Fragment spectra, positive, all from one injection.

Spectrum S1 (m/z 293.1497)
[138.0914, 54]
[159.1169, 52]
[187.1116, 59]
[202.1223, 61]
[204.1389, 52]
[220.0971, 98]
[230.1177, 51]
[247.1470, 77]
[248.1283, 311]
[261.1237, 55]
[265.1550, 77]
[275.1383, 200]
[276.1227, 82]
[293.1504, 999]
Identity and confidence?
Likely formula C15H20N2O4 ([M+H]+, ion C15H21N2O4+). Estimated probability 0.73. Retention 3.7 min.
Possible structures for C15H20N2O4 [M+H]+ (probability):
  Bripiodionen, CC(C)C1OC(=C2C(=O)C(CC(N)=O)N=C2O)C=CC1C 0.06
  Epiderstatin, CC1CC(C)C(O)=NC1=CC(=O)CC1CC(=O)N=C(O)C1 0.05
  none of these 0.89
Annotated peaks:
  138.0914 C8H12NO+
  159.1169 C12H15+
  187.1116 C13H15O+
  202.1223 C13H16NO+ (loss of C2H5NO3)
  204.1389 C13H18NO+ (loss of C2H3NO3)
  220.0971 C12H14NO3+ (loss of C3H7NO)
  230.1177 C14H16NO2+ (loss of CH5NO2)
  248.1283 C14H18NO3+ (loss of CH3NO)
  261.1237 C14H17N2O3+ (loss of CH4O)
  265.1550 C14H21N2O3+ (loss of CO)
  275.1383 C15H19N2O3+ (loss of H2O)
  276.1227 C15H18NO4+ (loss of NH3)
  293.1504 C15H21N2O4+ precursor

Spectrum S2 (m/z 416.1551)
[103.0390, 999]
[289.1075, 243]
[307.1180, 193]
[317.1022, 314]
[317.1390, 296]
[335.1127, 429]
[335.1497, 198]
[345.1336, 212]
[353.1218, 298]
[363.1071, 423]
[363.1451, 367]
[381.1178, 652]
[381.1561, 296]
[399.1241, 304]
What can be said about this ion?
Likely formula C18H22O10 ([M+NH4]+, ion C18H26NO10+). Estimated probability 0.96. Retention 3.8 min.
Annotated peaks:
  103.0390 C4H7O3+
  289.1075 C16H17O5+
  307.1180 C16H19O6+
  317.1022 C17H17O6+ (loss of CH9NO4)
  335.1127 C17H19O7+ (loss of CH7NO3)
  363.1071 C18H19O8+ (loss of 2 H2O + NH3)
  381.1178 C18H21O9+ (loss of H2O + NH3)

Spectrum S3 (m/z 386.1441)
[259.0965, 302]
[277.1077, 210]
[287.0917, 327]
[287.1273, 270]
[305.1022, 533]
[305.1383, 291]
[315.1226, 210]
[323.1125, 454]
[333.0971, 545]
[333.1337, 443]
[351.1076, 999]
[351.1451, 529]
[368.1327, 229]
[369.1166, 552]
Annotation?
Likely formula C17H20O9 ([M+NH4]+, ion C17H24NO9+). Estimated probability 0.95. Retention 3.1 min.
Annotated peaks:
  259.0965 C15H15O4+
  277.1077 C15H17O5+
  287.0917 C16H15O5+ (loss of CH9NO4)
  305.1022 C16H17O6+ (loss of CH7NO3)
  323.1125 C16H19O7+ (loss of CH5NO2)
  333.0971 C17H17O7+ (loss of 2 H2O + NH3)
  351.1076 C17H19O8+ (loss of H2O + NH3)

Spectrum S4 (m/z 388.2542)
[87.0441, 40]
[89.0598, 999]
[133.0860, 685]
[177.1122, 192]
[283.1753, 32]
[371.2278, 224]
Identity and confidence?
C16H34O9, seen as [M+NH4]+; assigned to Octaethylene glycol, OCCOCCOCCOCCOCCOCCOCCOCCO. Estimated probability 0.91. Retention 3.6 min.
Possible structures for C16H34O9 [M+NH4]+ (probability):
  Octaethylene glycol, OCCOCCOCCOCCOCCOCCOCCOCCO 0.91
  none of these 0.09
Annotated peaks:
  87.0441 C4H7O2+
  89.0598 C4H9O2+ (*CCOCCO)
  133.0860 C6H13O3+ (*CCOCCOCCO)
  177.1122 C8H17O4+ (*CCOCCOCCOCCO)
  371.2278 C16H35O9+ (loss of NH3)

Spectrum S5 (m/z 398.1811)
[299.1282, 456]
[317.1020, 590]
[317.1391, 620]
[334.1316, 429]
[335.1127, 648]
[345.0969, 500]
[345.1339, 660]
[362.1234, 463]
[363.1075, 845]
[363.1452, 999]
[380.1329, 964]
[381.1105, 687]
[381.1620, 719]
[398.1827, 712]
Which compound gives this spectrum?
Ion formula C19H28NO8+; adduct and structure open. Estimated probability 1.00. Retention 3.9 min.
Annotated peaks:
  299.1282 C18H19O4+ (loss of CH9NO4)
  317.1020 C17H17O6+ (loss of C2H11NO2)
  317.1391 C18H21O5+ (loss of CH7NO3)
  335.1127 C17H19O7+ (loss of C2H9NO)
  345.1339 C19H21O6+ (loss of 2 H2O + NH3)
  363.1452 C19H23O7+ (loss of H2O + NH3)
  398.1827 C19H28NO8+ precursor

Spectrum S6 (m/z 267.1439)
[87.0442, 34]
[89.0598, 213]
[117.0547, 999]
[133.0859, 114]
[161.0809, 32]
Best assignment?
Ion formula C11H23O7+; adduct and structure open. Estimated probability 1.00. Retention 3.4 min.
Annotated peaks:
  89.0598 C4H9O2+
  117.0547 C5H9O3+
  133.0859 C6H13O3+

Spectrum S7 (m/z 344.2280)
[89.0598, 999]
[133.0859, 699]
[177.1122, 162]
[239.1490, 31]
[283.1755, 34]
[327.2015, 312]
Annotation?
C14H30O8, seen as [M+NH4]+; assigned to heptaethylene glycol, OCCOCCOCCOCCOCCOCCOCCO. Estimated probability 0.96. Retention 3.3 min.
Possible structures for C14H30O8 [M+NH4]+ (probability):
  heptaethylene glycol, OCCOCCOCCOCCOCCOCCOCCO 0.96
  none of these 0.04
Annotated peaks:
  89.0598 C4H9O2+ (*CCOCCO)
  133.0859 C6H13O3+ (*CCOCCOCCO)
  177.1122 C8H17O4+ (*CCOCCOCCOCCO)
  327.2015 C14H31O8+ (loss of NH3)

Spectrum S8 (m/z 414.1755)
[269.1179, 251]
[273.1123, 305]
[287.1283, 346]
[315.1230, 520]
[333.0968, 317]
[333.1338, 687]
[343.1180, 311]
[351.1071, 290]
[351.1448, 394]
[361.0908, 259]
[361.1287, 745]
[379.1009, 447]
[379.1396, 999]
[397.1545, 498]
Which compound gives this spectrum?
Likely formula C19H24O9 ([M+NH4]+, ion C19H28NO9+). Estimated probability 0.98. Retention 3.9 min.
Annotated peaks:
  269.1179 C17H17O3+
  273.1123 C16H17O4+
  287.1283 C17H19O4+
  315.1230 C18H19O5+ (loss of CH9NO4)
  333.0968 C17H17O7+ (loss of C2H11NO2)
  333.1338 C18H21O6+ (loss of CH7NO3)
  343.1180 C19H19O6+ (loss of H9NO3)
  351.1071 C17H19O8+ (loss of C2H9NO)
  351.1448 C18H23O7+ (loss of CH5NO2)
  361.1287 C19H21O7+ (loss of 2 H2O + NH3)
  379.1396 C19H23O8+ (loss of H2O + NH3)

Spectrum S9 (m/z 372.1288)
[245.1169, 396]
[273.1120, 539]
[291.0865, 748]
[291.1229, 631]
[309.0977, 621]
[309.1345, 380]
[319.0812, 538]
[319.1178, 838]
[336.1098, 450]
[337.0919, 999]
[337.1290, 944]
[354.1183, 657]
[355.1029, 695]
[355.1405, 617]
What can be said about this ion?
Ion formula C16H22NO9+; adduct and structure open. Estimated probability 1.00. Retention 3.1 min.
Annotated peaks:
  245.1169 C15H17O3+
  291.0865 C15H15O6+ (loss of CH7NO3)
  309.0977 C15H17O7+ (loss of CH5NO2)
  319.0812 C16H15O7+ (loss of 2 H2O + NH3)
  337.0919 C16H17O8+ (loss of H2O + NH3)
  354.1183 C16H20NO8+ (loss of H2O)
  355.1029 C16H19O9+ (loss of NH3)

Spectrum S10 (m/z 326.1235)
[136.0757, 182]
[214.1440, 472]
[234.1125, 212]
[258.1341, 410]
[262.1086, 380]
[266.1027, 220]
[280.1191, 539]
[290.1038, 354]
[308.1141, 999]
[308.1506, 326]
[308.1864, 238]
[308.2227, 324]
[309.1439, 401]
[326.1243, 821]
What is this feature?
Likely formula C15H19NO7 ([M+H]+, ion C15H20NO7+). Estimated probability 0.71. Retention 3.2 min.
Annotated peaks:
  136.0757 C8H10NO+
  234.1125 C13H16NO3+ (loss of C2H4O4)
  262.1086 C14H16NO4+ (loss of CH2O2 + H2O)
  266.1027 C13H16NO5+ (loss of C2H4O2)
  280.1191 C14H18NO5+ (loss of CH2O2)
  308.1141 C15H18NO6+ (loss of H2O)
  326.1243 C15H20NO7+ precursor

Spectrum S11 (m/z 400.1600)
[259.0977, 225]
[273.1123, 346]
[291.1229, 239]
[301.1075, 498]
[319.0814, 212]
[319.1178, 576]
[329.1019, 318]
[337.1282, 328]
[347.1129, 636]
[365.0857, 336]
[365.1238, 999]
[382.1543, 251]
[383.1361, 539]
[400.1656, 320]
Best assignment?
Likely formula C18H22O9 ([M+NH4]+, ion C18H26NO9+). Estimated probability 0.98. Retention 3.1 min.
Annotated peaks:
  259.0977 C15H15O4+
  273.1123 C16H17O4+
  291.1229 C16H19O5+
  301.1075 C17H17O5+ (loss of CH9NO4)
  319.0814 C16H15O7+ (loss of C2H11NO2)
  319.1178 C17H19O6+ (loss of CH7NO3)
  329.1019 C18H17O6+ (loss of H9NO3)
  337.1282 C17H21O7+ (loss of CH5NO2)
  347.1129 C18H19O7+ (loss of 2 H2O + NH3)
  365.1238 C18H21O8+ (loss of H2O + NH3)

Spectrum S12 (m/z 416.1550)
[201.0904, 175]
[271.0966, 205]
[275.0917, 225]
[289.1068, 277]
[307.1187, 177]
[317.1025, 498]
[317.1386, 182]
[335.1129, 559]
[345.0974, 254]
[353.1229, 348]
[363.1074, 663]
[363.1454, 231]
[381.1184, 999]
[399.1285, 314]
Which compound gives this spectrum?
Ion formula C18H26NO10+; adduct and structure open. Estimated probability 1.00. Retention 3.1 min.
Annotated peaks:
  201.0904 C13H13O2+
  271.0966 C16H15O4+
  275.0917 C15H15O5+
  289.1068 C16H17O5+
  307.1187 C16H19O6+
  317.1025 C17H17O6+ (loss of CH9NO4)
  335.1129 C17H19O7+ (loss of CH7NO3)
  345.0974 C18H17O7+ (loss of H9NO3)
  353.1229 C17H21O8+ (loss of CH5NO2)
  363.1074 C18H19O8+ (loss of 2 H2O + NH3)
  381.1184 C18H21O9+ (loss of H2O + NH3)
  399.1285 C18H23O10+ (loss of NH3)

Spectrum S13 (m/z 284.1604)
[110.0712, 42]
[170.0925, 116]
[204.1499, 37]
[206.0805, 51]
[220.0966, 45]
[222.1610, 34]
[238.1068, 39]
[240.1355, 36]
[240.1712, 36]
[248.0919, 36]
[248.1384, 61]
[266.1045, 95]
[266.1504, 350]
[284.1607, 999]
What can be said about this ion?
Ion formula probably C13H22N3O4+. Estimated probability 0.85. Retention 3.3 min.
Annotated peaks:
  110.0712 C5H8N3+
  170.0925 C7H12N3O2+
  204.1499 C12H18N3+ (loss of CH4O4)
  206.0805 C11H12NO3+ (loss of C2H10N2O)
  220.0966 C12H14NO3+ (loss of CH8N2O)
  222.1610 C12H20N3O+ (loss of CH2O3)
  238.1068 C12H16NO4+ (loss of CH6N2)
  240.1712 C12H22N3O2+ (loss of CO2)
  266.1504 C13H20N3O3+ (loss of H2O)
  284.1607 C13H22N3O4+ precursor

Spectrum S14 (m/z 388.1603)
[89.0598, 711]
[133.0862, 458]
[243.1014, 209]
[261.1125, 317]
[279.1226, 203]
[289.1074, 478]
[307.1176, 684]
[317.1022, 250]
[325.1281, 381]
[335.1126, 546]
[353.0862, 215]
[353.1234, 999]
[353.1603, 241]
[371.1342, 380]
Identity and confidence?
Likely formula C17H22O9 ([M+NH4]+, ion C17H26NO9+). Estimated probability 0.98. Retention 3.7 min.
Annotated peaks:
  89.0598 C4H9O2+
  133.0862 C6H13O3+
  243.1014 C15H15O3+
  261.1125 C15H17O4+
  279.1226 C15H19O5+
  289.1074 C16H17O5+ (loss of CH9NO4)
  307.1176 C16H19O6+ (loss of CH7NO3)
  317.1022 C17H17O6+ (loss of H9NO3)
  325.1281 C16H21O7+ (loss of CH5NO2)
  335.1126 C17H19O7+ (loss of 2 H2O + NH3)
  353.1234 C17H21O8+ (loss of H2O + NH3)
  371.1342 C17H23O9+ (loss of NH3)

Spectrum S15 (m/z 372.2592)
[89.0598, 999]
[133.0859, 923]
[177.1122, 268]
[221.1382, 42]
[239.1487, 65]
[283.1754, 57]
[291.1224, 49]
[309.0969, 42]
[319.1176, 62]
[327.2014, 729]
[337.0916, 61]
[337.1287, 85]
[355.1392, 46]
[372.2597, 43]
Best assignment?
Likely formula C16H34O8 ([M+NH4]+, ion C16H38NO8+). Estimated probability 0.96. Retention 3.3 min.
Possible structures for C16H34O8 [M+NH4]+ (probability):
  CCOCCOCCOCCOCCOCCOCCOCCO 0.20
  none of these 0.80
Annotated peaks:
  89.0598 C4H9O2+
  133.0859 C6H13O3+
  177.1122 C8H17O4+
  239.1487 C10H23O6+
  283.1754 C12H27O7+ (loss of C4H11NO)
  327.2014 C14H31O8+ (loss of C2H7N)
  372.2597 C16H38NO8+ precursor

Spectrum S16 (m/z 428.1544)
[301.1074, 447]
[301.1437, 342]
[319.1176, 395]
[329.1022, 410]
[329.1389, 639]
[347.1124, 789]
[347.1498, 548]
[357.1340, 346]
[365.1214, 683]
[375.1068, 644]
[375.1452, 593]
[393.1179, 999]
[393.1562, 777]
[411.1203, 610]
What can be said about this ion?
Ion formula C19H26NO10+; adduct and structure open. Estimated probability 0.99. Retention 4.0 min.
Annotated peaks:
  301.1074 C17H17O5+
  301.1437 C18H21O4+
  319.1176 C17H19O6+
  329.1022 C18H17O6+ (loss of CH9NO4)
  347.1124 C18H19O7+ (loss of CH7NO3)
  375.1068 C19H19O8+ (loss of 2 H2O + NH3)
  393.1179 C19H21O9+ (loss of H2O + NH3)

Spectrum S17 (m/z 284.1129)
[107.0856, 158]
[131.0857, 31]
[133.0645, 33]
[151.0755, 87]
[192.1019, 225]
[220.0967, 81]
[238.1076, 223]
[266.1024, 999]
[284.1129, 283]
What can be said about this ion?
Likely formula C13H17NO6 ([M+H]+, ion C13H18NO6+). Estimated probability 0.95. Retention 3.2 min.
Annotated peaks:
  107.0856 C8H11+
  151.0755 C9H11O2+
  192.1019 C11H14NO2+ (loss of C2H4O4)
  220.0967 C12H14NO3+ (loss of CH2O2 + H2O)
  238.1076 C12H16NO4+ (loss of CH2O2)
  266.1024 C13H16NO5+ (loss of H2O)
  284.1129 C13H18NO6+ precursor

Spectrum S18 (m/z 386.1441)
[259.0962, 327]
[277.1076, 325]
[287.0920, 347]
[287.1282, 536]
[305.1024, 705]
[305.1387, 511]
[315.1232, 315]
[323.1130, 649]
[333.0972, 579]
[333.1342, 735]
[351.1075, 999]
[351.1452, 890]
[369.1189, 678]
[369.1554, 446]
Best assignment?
Likely formula C17H20O9 ([M+NH4]+, ion C17H24NO9+). Estimated probability 0.95. Retention 3.8 min.
Annotated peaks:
  259.0962 C15H15O4+
  277.1076 C15H17O5+
  287.0920 C16H15O5+ (loss of CH9NO4)
  305.1024 C16H17O6+ (loss of CH7NO3)
  323.1130 C16H19O7+ (loss of CH5NO2)
  333.0972 C17H17O7+ (loss of 2 H2O + NH3)
  351.1075 C17H19O8+ (loss of H2O + NH3)
  369.1189 C17H21O9+ (loss of NH3)

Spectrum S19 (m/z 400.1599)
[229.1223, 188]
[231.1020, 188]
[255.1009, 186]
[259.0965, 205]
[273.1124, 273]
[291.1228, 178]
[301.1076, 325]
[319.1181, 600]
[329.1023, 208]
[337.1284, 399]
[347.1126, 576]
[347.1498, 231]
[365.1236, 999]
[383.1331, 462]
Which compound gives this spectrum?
Ion formula C18H26NO9+; adduct and structure open. Estimated probability 1.00. Retention 3.6 min.
Annotated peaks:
  229.1223 C15H17O2+
  231.1020 C14H15O3+
  255.1009 C16H15O3+
  259.0965 C15H15O4+
  273.1124 C16H17O4+
  291.1228 C16H19O5+
  301.1076 C17H17O5+ (loss of CH9NO4)
  319.1181 C17H19O6+ (loss of CH7NO3)
  329.1023 C18H17O6+ (loss of H9NO3)
  337.1284 C17H21O7+ (loss of CH5NO2)
  347.1126 C18H19O7+ (loss of 2 H2O + NH3)
  365.1236 C18H21O8+ (loss of H2O + NH3)
  383.1331 C18H23O9+ (loss of NH3)

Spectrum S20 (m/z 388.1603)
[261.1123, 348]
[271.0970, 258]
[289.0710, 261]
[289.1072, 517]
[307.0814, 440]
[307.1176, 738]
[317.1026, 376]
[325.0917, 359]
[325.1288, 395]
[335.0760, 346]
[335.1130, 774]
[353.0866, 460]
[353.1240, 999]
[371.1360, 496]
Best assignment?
Likely formula C17H22O9 ([M+NH4]+, ion C17H26NO9+). Estimated probability 0.97. Retention 3.1 min.
Annotated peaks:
  261.1123 C15H17O4+
  271.0970 C16H15O4+
  289.0710 C15H13O6+ (loss of C2H13NO3)
  289.1072 C16H17O5+ (loss of CH9NO4)
  307.0814 C15H15O7+ (loss of C2H11NO2)
  307.1176 C16H19O6+ (loss of CH7NO3)
  317.1026 C17H17O6+ (loss of H9NO3)
  325.0917 C15H17O8+ (loss of C2H9NO)
  325.1288 C16H21O7+ (loss of CH5NO2)
  335.1130 C17H19O7+ (loss of 2 H2O + NH3)
  353.1240 C17H21O8+ (loss of H2O + NH3)

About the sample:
Source given for the study: environmental samples
MS platform: Q Exactive
This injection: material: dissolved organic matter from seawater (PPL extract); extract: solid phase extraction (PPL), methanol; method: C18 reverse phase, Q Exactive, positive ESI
Study: Lab ETNP 2017 and 2018
Keywords: DOM, marine metabolomes
Repository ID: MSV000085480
